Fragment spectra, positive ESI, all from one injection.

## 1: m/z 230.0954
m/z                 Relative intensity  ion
42.0325             6
45.0554             6
60.0807             31                  C3H10N+ protonated trimethylamine
67.0417             3
68.0493             14                  C4H6N+
69.0568             33
100.0212            12                  C4H6NS+
127.0325            100                 C5H7N2S+
138.0887            4
186.1053            7                   C8H16N3S+ (CO2 lost)
Call: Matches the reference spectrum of Ergothioneine. Formula C9H15N3O2S, ion [M+H]+, structure C[N+](C)(C)C(Cc1c[nH]c(=S)[nH]1)C(=O)[O-]. Stereochemistry is not determined. Belongs to Carboxylic acids and derivatives. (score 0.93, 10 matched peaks). Retention 5.2 min.

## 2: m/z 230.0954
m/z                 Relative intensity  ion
60.0802             20                  C3H10N+ protonated trimethylamine
68.0494             7                   C4H6N+
69.0574             15
86.0059             9                   C3H4NS+
100.0202            12
127.0321            100                 C5H7N2S+
127.0825            2
128.1690            2
186.1041            11
187.1785            2
Call: C9H15N3O2S, seen as [M+H]+. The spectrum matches Ergothioneine, C[N+](C)(C)C(Cc1c[nH]c(=S)[nH]1)C(=O)[O-] (MSI level 2). (Carboxylic acids and derivatives). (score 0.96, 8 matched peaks). Retention 5.3 min.

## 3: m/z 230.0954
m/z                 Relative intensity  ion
41.0383             26                  C3H5+
54.0334             17                  C3H4N+
59.0734             21
69.0566             100
69.0798             3
93.0446             34                  C5H5N2+
100.0196            9
115.0306            18
127.0324            20                  C5H7N2S+
135.0791            23                  C7H9N3+•
Call: Composition C9H16N3O2S+; not identified further. Class: Carboxylic acids and derivatives. Confidence 0.99. Retention 5.3 min.

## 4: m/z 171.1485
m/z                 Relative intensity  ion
43.0165             18
46.0644             100                 C2H8N+
55.0537             64                  C4H7+
55.0739             4
72.0438             59                  C3H6NO+ (C6H13N lost)
83.0845             29                  C6H11+ (C3H8N2O lost)
84.0802             8                   C5H10N+ (C4H9NO lost)
88.9807             23
89.0700             48                  C3H9N2O+ (C6H10 lost)
105.0325            4
Call: 3-Cyclohexyl-1,1-dimethylurea, CN(C)C(=O)NC1CCCCC1 or a close isomer (C9H18N2O, [M+H]+). Class: Organic carbonic acids and derivatives. Confidence 0.94. Retention 5.7 min.
Candidates for C9H18N2O [M+H]+, with the chance of each: 3-Cyclohexyl-1,1-dimethylurea, CN(C)C(=O)NC1CCCCC1, p=0.45; something else, p=0.55

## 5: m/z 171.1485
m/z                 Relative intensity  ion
41.0379             58                  C3H5+
46.0648             33                  C2H8N+
53.9386             51
53.9604             2
55.0536             100                 C4H7+
60.9850             22
72.0436             64                  C3H6NO+ (C6H13N lost)
72.0766             2
72.9800             2
91.0539             5                   C7H7+ (C2H12N2O lost)
Call: Ion C9H19N2O+, likely [M+H]+ of C9H18N2O; structure open. Confidence 0.95. Retention 5.7 min.
Candidates for C9H18N2O [M+H]+, with the chance of each: 3-Cyclohexyl-1,1-dimethylurea, CN(C)C(=O)NC1CCCCC1, p=0.17; something else, p=0.83

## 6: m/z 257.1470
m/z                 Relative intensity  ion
56.9415             15
81.0535             6
87.0238             7
96.0777             100                 C4H11NNa+
140.0672            39                  C5H11NNaO2+
152.0625            9
159.0670            4
186.0878            4
203.1181            1
Call: Composition C10H22N2NaO4+; not identified further. Confidence 0.94. Retention 5.7 min.
Candidates for C5H11NO2 [2M+Na]+, with the chance of each: Diethylcarbamic acid, CCN(CC)C(=O)O, p=0.07; VALINE, CC(C)C(N)C(=O)O, p=0.03; something else, p=0.90

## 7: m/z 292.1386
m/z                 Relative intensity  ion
41.0383             55                  C3H5+
41.9446             2
43.0167             15
45.0330             20                  C2H5O+
57.0332             13                  C3H5O+
69.0333             100                 C4H5O+
69.9027             3
87.0439             2
132.0435            3
257.8046            2
Call: Composition C12H22NO7+; not identified further. Confidence 0.96. Retention 5.7 min.

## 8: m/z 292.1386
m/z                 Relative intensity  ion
41.0387             21                  C3H5+
69.0328             6                   C4H5O+
87.0444             13                  C4H7O2+
143.0686            11
152.1956            6
171.0649            100                 C8H11O4+
178.0870            12
257.1027            37
274.1816            6
275.1118            78                  C12H19O7+ (NH3 lost)
Call: Ion C12H22NO7+, likely [M+NH4]+ of C12H18O7; structure open. Confidence 0.96. Retention 5.8 min.

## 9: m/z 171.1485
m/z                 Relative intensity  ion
41.0385             5                   C3H5+
46.0645             49                  C2H8N+
55.0545             29                  C4H7+
71.0606             10                  C3H7N2+
72.0441             100                 C3H6NO+ (C6H13N lost)
83.0851             40                  C6H11+ (C3H8N2O lost)
84.9580             6
89.0707             12                  C3H9N2O+ (C6H10 lost)
96.9604             8
97.9367             13
Call: 3-Cyclohexyl-1,1-dimethylurea, CN(C)C(=O)NC1CCCCC1 or a close isomer (C9H18N2O, [M+H]+). Class: Organic carbonic acids and derivatives. Confidence 0.93. Retention 5.8 min.
Candidates for C9H18N2O [M+H]+, with the chance of each: 3-Cyclohexyl-1,1-dimethylurea, CN(C)C(=O)NC1CCCCC1, p=0.45; something else, p=0.55

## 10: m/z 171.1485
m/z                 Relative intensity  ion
42.0321             12
46.0649             24                  C2H8N+
53.9385             7
54.9460             8
55.0542             97                  C4H7+
55.0843             3
60.9849             12
72.0439             100                 C3H6NO+ (C6H13N lost)
Call: Ion C9H19N2O+, likely [M+H]+ of C9H18N2O; structure open. Confidence 0.98. Retention 5.8 min.
Candidates for C9H18N2O [M+H]+, with the chance of each: 3-Cyclohexyl-1,1-dimethylurea, CN(C)C(=O)NC1CCCCC1, p=0.17; something else, p=0.83

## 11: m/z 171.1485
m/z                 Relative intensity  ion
46.0645             35                  C2H8N+
55.0536             64                  C4H7+
72.0438             100                 C3H6NO+ (C6H13N lost)
72.9246             5
83.0855             14                  C6H11+ (C3H8N2O lost)
88.9809             21
89.0702             9                   C3H9N2O+ (C6H10 lost)
94.9630             7
99.0160             5
129.0653            6
Call: 3-Cyclohexyl-1,1-dimethylurea, CN(C)C(=O)NC1CCCCC1 or a close isomer (C9H18N2O, [M+H]+). Class: Organic carbonic acids and derivatives. Confidence 0.92. Retention 5.9 min.
Candidates for C9H18N2O [M+H]+, with the chance of each: 3-Cyclohexyl-1,1-dimethylurea, CN(C)C(=O)NC1CCCCC1, p=0.44; something else, p=0.56

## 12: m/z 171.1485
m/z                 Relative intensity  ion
41.0377             40                  C3H5+
44.9909             42
45.0177             1
55.0539             100                 C4H7+
55.0818             2
55.9337             7
71.9629             5
72.0445             69                  C3H6NO+ (C6H13N lost)
72.0831             3
Call: Ion C9H19N2O+, likely [M+H]+ of C9H18N2O; structure open. Confidence 0.91. Retention 5.9 min.
Candidates for C9H18N2O [M+H]+, with the chance of each: 3-Cyclohexyl-1,1-dimethylurea, CN(C)C(=O)NC1CCCCC1, p=0.16; something else, p=0.84

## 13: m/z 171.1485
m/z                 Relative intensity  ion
46.0644             62                  C2H8N+
55.0543             64                  C4H7+
72.0303             13
72.0441             100                 C3H6NO+ (C6H13N lost)
72.0687             4
74.9293             6
83.0852             45                  C6H11+ (C3H8N2O lost)
84.9596             18
88.9803             21
89.0705             33                  C3H9N2O+ (C6H10 lost)
Call: 3-Cyclohexyl-1,1-dimethylurea, CN(C)C(=O)NC1CCCCC1 or a close isomer (C9H18N2O, [M+H]+). Class: Organic carbonic acids and derivatives. Confidence 0.94. Retention 5.9 min.
Candidates for C9H18N2O [M+H]+, with the chance of each: 3-Cyclohexyl-1,1-dimethylurea, CN(C)C(=O)NC1CCCCC1, p=0.45; something else, p=0.55

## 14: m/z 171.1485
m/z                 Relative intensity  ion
46.0647             85                  C2H8N+
53.9389             5
55.0541             83                  C4H7+
71.0590             8
72.0439             100                 C3H6NO+ (C6H13N lost)
72.0833             3
83.0848             8                   C6H11+ (C3H8N2O lost)
84.9588             14
89.0706             57                  C3H9N2O+ (C6H10 lost)
130.0075            7
Call: 3-Cyclohexyl-1,1-dimethylurea, CN(C)C(=O)NC1CCCCC1 or a close isomer (C9H18N2O, [M+H]+). Class: Organic carbonic acids and derivatives. Confidence 0.95. Retention 5.9 min.
Candidates for C9H18N2O [M+H]+, with the chance of each: 3-Cyclohexyl-1,1-dimethylurea, CN(C)C(=O)NC1CCCCC1, p=0.46; something else, p=0.54

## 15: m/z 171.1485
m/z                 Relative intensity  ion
41.0369             6
46.0648             99                  C2H8N+
53.9383             18
55.0541             78                  C4H7+
56.0561             19
72.0447             100                 C3H6NO+ (C6H13N lost)
72.0780             3
Call: Ion C9H19N2O+, likely [M+H]+ of C9H18N2O; structure open. Class: Organic carbonic acids and derivatives. Confidence 0.99. Retention 5.9 min.
Candidates for C9H18N2O [M+H]+, with the chance of each: 3-Cyclohexyl-1,1-dimethylurea, CN(C)C(=O)NC1CCCCC1, p=0.18; something else, p=0.82

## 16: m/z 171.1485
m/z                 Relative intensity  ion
41.0369             8
46.0646             100                 C2H8N+
54.9460             6
55.0538             51                  C4H7+
56.0117             9
58.9321             17
72.0443             70                  C3H6NO+ (C6H13N lost)
Call: Ion C9H19N2O+, likely [M+H]+ of C9H18N2O; structure open. Class: Organic carbonic acids and derivatives. Confidence 0.98. Retention 6.0 min.
Candidates for C9H18N2O [M+H]+, with the chance of each: 3-Cyclohexyl-1,1-dimethylurea, CN(C)C(=O)NC1CCCCC1, p=0.17; something else, p=0.83

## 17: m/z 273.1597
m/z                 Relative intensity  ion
69.0694             7                   C5H9+
130.0654            10                  C9H8N+
146.0601            10                  C9H8NO+
170.0600            3                   C11H8NO+
188.0699            18                  C11H10NO2+ (C5H11N lost)
205.0969            5
214.1232            5                   C14H16NO+ (C2H5NO lost)
217.0965            14
256.1333            100                 C16H18NO2+ (NH3 lost)
273.1603            3                   precursor
Call: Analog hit: Tryptophan butyl ester | CCCCOC(=O)C(N)Cc1c[nH]c2ccccc12 | [M+H]+ | delta +12.0000 | +C. That gives C16H20N2O2 ([M+H]+). Treat the relationship as a lead only. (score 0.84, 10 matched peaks). Retention 6.0 min.

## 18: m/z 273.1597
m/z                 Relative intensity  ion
69.0694             100                 C5H9+
118.0651            9                   C8H8N+
130.0654            20                  C9H8N+
144.0800            16                  C10H10N+
146.0597            71                  C9H8NO+
170.0602            8                   C11H8NO+
188.0696            32                  C11H10NO2+ (C5H11N lost)
200.1423            11                  C14H18N+ (C2H3NO2 lost)
214.1221            25                  C14H16NO+ (C2H5NO lost)
256.1334            52                  C16H18NO2+ (NH3 lost)
Call: Ion C16H21N2O2+, likely [M+H]+ of C16H20N2O2; structure open. Class: Indoles and derivatives. Confidence 0.90. Retention 6.0 min.
Candidates for C16H20N2O2 [M+H]+, with the chance of each: 2-amino-3-[1-(3-methylbut-2-enyl)indol-3-yl]propanoic acid, CC(C)=CCn1cc(CC(N)C(=O)O)c2ccccc21, p=0.05; CC(C)=CCc1cccc2[nH]cc(CC(N)C(=O)O)c12, p=0.04; 7-(3-methylbut-2-enyl)-tryptophan, CC(C)=CCc1cccc2c(CC(N)C(=O)O)c[nH]c12, p=0.03; R-n-dmat, C=CC(C)(C)n1cc(CC(N)C(=O)O)c2ccccc21, p=0.03; something else, p=0.85

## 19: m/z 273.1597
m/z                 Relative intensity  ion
41.0379             100                 C3H5+
69.0696             89                  C5H9+
118.0644            50                  C8H8N+
130.0648            17                  C9H8N+
143.0728            21                  C10H9N+•
144.0803            12                  C10H10N+
146.0600            19                  C9H8NO+
154.0643            11                  C11H8N+
181.0884            13                  C13H11N+•
196.1107            14
Call: Composition C16H21N2O2+; not identified further. Confidence 0.91. Retention 6.0 min.
Candidates for C16H20N2O2 [M+H]+, with the chance of each: 2-amino-3-[1-(3-methylbut-2-enyl)indol-3-yl]propanoic acid, CC(C)=CCn1cc(CC(N)C(=O)O)c2ccccc21, p=0.04; R-n-dmat, C=CC(C)(C)n1cc(CC(N)C(=O)O)c2ccccc21, p=0.04; CC(C)=CCc1cccc2[nH]cc(CC(N)C(=O)O)c12, p=0.04; something else, p=0.88

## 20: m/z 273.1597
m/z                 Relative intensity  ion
41.0381             13                  C3H5+
69.0696             100                 C5H9+
118.0647            11                  C8H8N+
130.0649            13                  C9H8N+
144.0807            14                  C10H10N+
146.0598            91                  C9H8NO+
188.0699            37                  C11H10NO2+ (C5H11N lost)
200.1421            7                   C14H18N+ (C2H3NO2 lost)
214.1226            41                  C14H16NO+ (C2H5NO lost)
256.1331            52                  C16H18NO2+ (NH3 lost)
Call: Ion C16H21N2O2+, likely [M+H]+ of C16H20N2O2; structure open. Class: Indoles and derivatives. Confidence 0.90. Retention 6.0 min.
Candidates for C16H20N2O2 [M+H]+, with the chance of each: 2-amino-3-[1-(3-methylbut-2-enyl)indol-3-yl]propanoic acid, CC(C)=CCn1cc(CC(N)C(=O)O)c2ccccc21, p=0.05; CC(C)=CCc1cccc2[nH]cc(CC(N)C(=O)O)c12, p=0.04; 7-(3-methylbut-2-enyl)-tryptophan, CC(C)=CCc1cccc2c(CC(N)C(=O)O)c[nH]c12, p=0.03; R-n-dmat, C=CC(C)(C)n1cc(CC(N)C(=O)O)c2ccccc21, p=0.03; something else, p=0.85

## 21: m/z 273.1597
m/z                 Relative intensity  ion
41.0380             100                 C3H5+
69.0697             57                  C5H9+
118.0647            60                  C8H8N+
130.0641            7                   C9H8N+
132.0805            8                   C9H10N+
143.0736            18                  C10H9N+•
146.0601            11                  C9H8NO+
154.0657            8                   C11H8N+
181.0885            9
196.1126            7                   C14H14N+ (C2H7NO2 lost)
Call: Composition C16H21N2O2+; not identified further. Confidence 0.91. Retention 6.0 min.
Candidates for C16H20N2O2 [M+H]+, with the chance of each: 2-amino-3-[1-(3-methylbut-2-enyl)indol-3-yl]propanoic acid, CC(C)=CCn1cc(CC(N)C(=O)O)c2ccccc21, p=0.04; R-n-dmat, C=CC(C)(C)n1cc(CC(N)C(=O)O)c2ccccc21, p=0.04; CC(C)=CCc1cccc2[nH]cc(CC(N)C(=O)O)c12, p=0.04; something else, p=0.88

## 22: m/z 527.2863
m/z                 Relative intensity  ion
72.0803             2
120.0809            9                   C8H10N+
136.0743            3
235.1467            2
263.1385            11                  C14H19N2O3+
265.1546            59                  C14H21N2O3+
410.2067            12                  C23H28N3O4+
410.9384            2
428.2165            8                   C23H30N3O5+ (C5H9NO lost)
527.2867            100                 precursor
Call: Ion C28H39N4O6+, likely [M+H]+ of C28H38N4O6; structure open. Confidence 0.98. Retention 6.1 min.
Candidates for C28H38N4O6 [M+H]+, with the chance of each: CC(C)C(N)C(=O)NC(Cc1ccc(O)cc1)C(=O)NC(Cc1ccccc1)C(=O)NC(C(=O)O)C(C)C (in silico), p=0.18; something else, p=0.82

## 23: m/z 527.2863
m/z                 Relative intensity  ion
72.0805             24                  C4H10N+
91.0540             9                   C7H7+
119.0514            5
120.0807            100                 C8H10N+
136.0755            78                  C8H10NO+
137.0792            5
235.1428            8                   C13H19N2O2+
236.1484            4
283.1442            10                  C17H19N2O2+
309.1219            3
Call: Ion C28H39N4O6+, likely [M+H]+ of C28H38N4O6; structure open. Class: Polypeptides. Confidence 0.99. Retention 6.1 min.
Candidates for C28H38N4O6 [M+H]+, with the chance of each: CC(C)C(N)C(=O)NC(Cc1ccc(O)cc1)C(=O)NC(Cc1ccccc1)C(=O)NC(C(=O)O)C(C)C (in silico), p=0.20; something else, p=0.80

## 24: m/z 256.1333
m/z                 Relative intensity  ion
41.0379             100                 C3H5+
69.0685             27
118.0640            29                  C8H8N+
127.0545            19                  C10H7+
128.0615            18                  C10H8+•
140.0674            3
181.0830            5
Call: Ion C16H18NO2+, likely [M+H]+ of C16H17NO2; structure open. Confidence 0.93. Retention 6.1 min.

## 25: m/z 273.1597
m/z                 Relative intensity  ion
41.0380             2
69.0692             14                  C5H9+
130.0649            5                   C9H8N+
146.0600            7                   C9H8NO+
188.0701            19                  C11H10NO2+ (C5H11N lost)
205.0980            5
214.1237            5
217.0957            10
256.1332            100                 C16H18NO2+ (NH3 lost)
273.1611            4                   precursor
Call: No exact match. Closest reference: Tryptophan butyl ester, CCCCOC(=O)C(N)Cc1c[nH]c2ccccc12 ([M+H]+ 261.1598), shifted by +12.0000 (+C). That gives C16H20N2O2 ([M+H]+). Treat the relationship as a lead only. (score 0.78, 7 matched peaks). Retention 6.1 min.

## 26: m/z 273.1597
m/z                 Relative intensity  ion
41.0379             15                  C3H5+
69.0698             100                 C5H9+
130.0654            14                  C9H8N+
146.0602            96                  C9H8NO+
147.0636            11
188.0703            39                  C11H10NO2+ (C5H11N lost)
200.0692            10
214.1220            21                  C14H16NO+ (C2H5NO lost)
217.0988            14
256.1323            96                  C16H18NO2+ (NH3 lost)
Call: Ion C16H21N2O2+, likely [M+H]+ of C16H20N2O2; structure open. Class: Indoles and derivatives. Confidence 0.89. Retention 6.1 min.
Candidates for C16H20N2O2 [M+H]+, with the chance of each: 2-amino-3-[1-(3-methylbut-2-enyl)indol-3-yl]propanoic acid, CC(C)=CCn1cc(CC(N)C(=O)O)c2ccccc21, p=0.05; CC(C)=CCc1cccc2[nH]cc(CC(N)C(=O)O)c12, p=0.04; 7-(3-methylbut-2-enyl)-tryptophan, CC(C)=CCc1cccc2c(CC(N)C(=O)O)c[nH]c12, p=0.03; R-n-dmat, C=CC(C)(C)n1cc(CC(N)C(=O)O)c2ccccc21, p=0.03; something else, p=0.85

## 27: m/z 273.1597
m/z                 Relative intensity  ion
41.0379             100                 C3H5+
69.0697             75                  C5H9+
117.0562            14                  C8H7N+•
118.0646            63                  C8H8N+
130.0653            17                  C9H8N+
143.0724            20                  C10H9N+•
146.0588            23                  C9H8NO+
158.0593            18                  C10H8NO+
181.0882            22                  C13H11N+•
196.1098            16
Call: Composition C16H21N2O2+; not identified further. Confidence 0.91. Retention 6.1 min.
Candidates for C16H20N2O2 [M+H]+, with the chance of each: 2-amino-3-[1-(3-methylbut-2-enyl)indol-3-yl]propanoic acid, CC(C)=CCn1cc(CC(N)C(=O)O)c2ccccc21, p=0.04; R-n-dmat, C=CC(C)(C)n1cc(CC(N)C(=O)O)c2ccccc21, p=0.04; CC(C)=CCc1cccc2[nH]cc(CC(N)C(=O)O)c12, p=0.04; something else, p=0.88

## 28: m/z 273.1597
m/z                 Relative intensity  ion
69.0700             3                   C5H9+
130.0648            3                   C9H8N+
188.0699            17                  C11H10NO2+ (C5H11N lost)
200.1429            4
205.0966            11
214.1231            4                   C14H16NO+ (C2H5NO lost)
217.0963            9
254.8679            3
256.1329            100                 C16H18NO2+ (NH3 lost)
257.1328            3
Call: Level 3: related to the [M+H]+ ion of Tryptophan butyl ester, CCCCOC(=O)C(N)Cc1c[nH]c2ccccc12, with +C (+12.0000 Da). Ion C16H21N2O2+, neutral C16H20N2O2. The scaffold is a hypothesis. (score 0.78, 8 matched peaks). Retention 6.1 min.

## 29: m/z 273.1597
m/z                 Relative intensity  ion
41.0378             95                  C3H5+
69.0690             100                 C5H9+
77.0380             19                  C6H5+
91.0531             24                  C7H7+
102.0442            17
118.0649            63                  C8H8N+
143.0728            24                  C10H9N+•
146.0604            21                  C9H8NO+
154.0650            14                  C11H8N+
181.0877            31                  C13H11N+•
Call: Composition C16H21N2O2+; not identified further. Confidence 0.91. Retention 6.1 min.
Candidates for C16H20N2O2 [M+H]+, with the chance of each: 2-amino-3-[1-(3-methylbut-2-enyl)indol-3-yl]propanoic acid, CC(C)=CCn1cc(CC(N)C(=O)O)c2ccccc21, p=0.04; R-n-dmat, C=CC(C)(C)n1cc(CC(N)C(=O)O)c2ccccc21, p=0.04; CC(C)=CCc1cccc2[nH]cc(CC(N)C(=O)O)c12, p=0.04; something else, p=0.88

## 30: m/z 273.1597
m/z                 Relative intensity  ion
69.0701             11                  C5H9+
130.0654            5                   C9H8N+
144.0799            11                  C10H10N+
146.0607            9                   C9H8NO+
188.0711            28                  C11H10NO2+ (C5H11N lost)
205.0987            12
214.1238            17
219.1374            12                  C14H19O2+ (C2H2N2 lost)
238.1230            12                  C16H16NO+ (H2O + NH3 lost)
256.1327            100                 C16H18NO2+ (NH3 lost)
Call: Ion C16H21N2O2+, likely [M+H]+ of C16H20N2O2; structure open. Class: Indoles and derivatives. Confidence 0.97. Retention 6.1 min.
Candidates for C16H20N2O2 [M+H]+, with the chance of each: CC(C)=CCc1cccc2[nH]cc(CC(N)C(=O)O)c12, p=0.17; R-n-dmat, C=CC(C)(C)n1cc(CC(N)C(=O)O)c2ccccc21, p=0.12; 2-amino-3-[1-(3-methylbut-2-enyl)indol-3-yl]propanoic acid, CC(C)=CCn1cc(CC(N)C(=O)O)c2ccccc21, p=0.04; 7-(3-methylbut-2-enyl)-tryptophan, CC(C)=CCc1cccc2c(CC(N)C(=O)O)c[nH]c12, p=0.04; CC(C)=CCc1ccc2c(CC(N)C(=O)O)c[nH]c2c1, p=0.04; something else, p=0.59

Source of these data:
Species: Aspergillus section Flavi
Acquired on: Agilent Quadrupole Time-of-Flight LC/MS
Preparation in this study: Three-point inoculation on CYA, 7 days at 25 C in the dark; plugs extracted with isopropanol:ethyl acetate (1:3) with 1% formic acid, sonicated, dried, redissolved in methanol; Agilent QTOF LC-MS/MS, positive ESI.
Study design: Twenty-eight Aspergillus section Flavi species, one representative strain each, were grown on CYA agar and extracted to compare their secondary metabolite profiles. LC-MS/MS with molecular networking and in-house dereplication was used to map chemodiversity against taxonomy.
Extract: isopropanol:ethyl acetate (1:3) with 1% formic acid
Medium: Czapek yeast agar (CYA)
Material: agar culture plugs
Time: 7 days
Title: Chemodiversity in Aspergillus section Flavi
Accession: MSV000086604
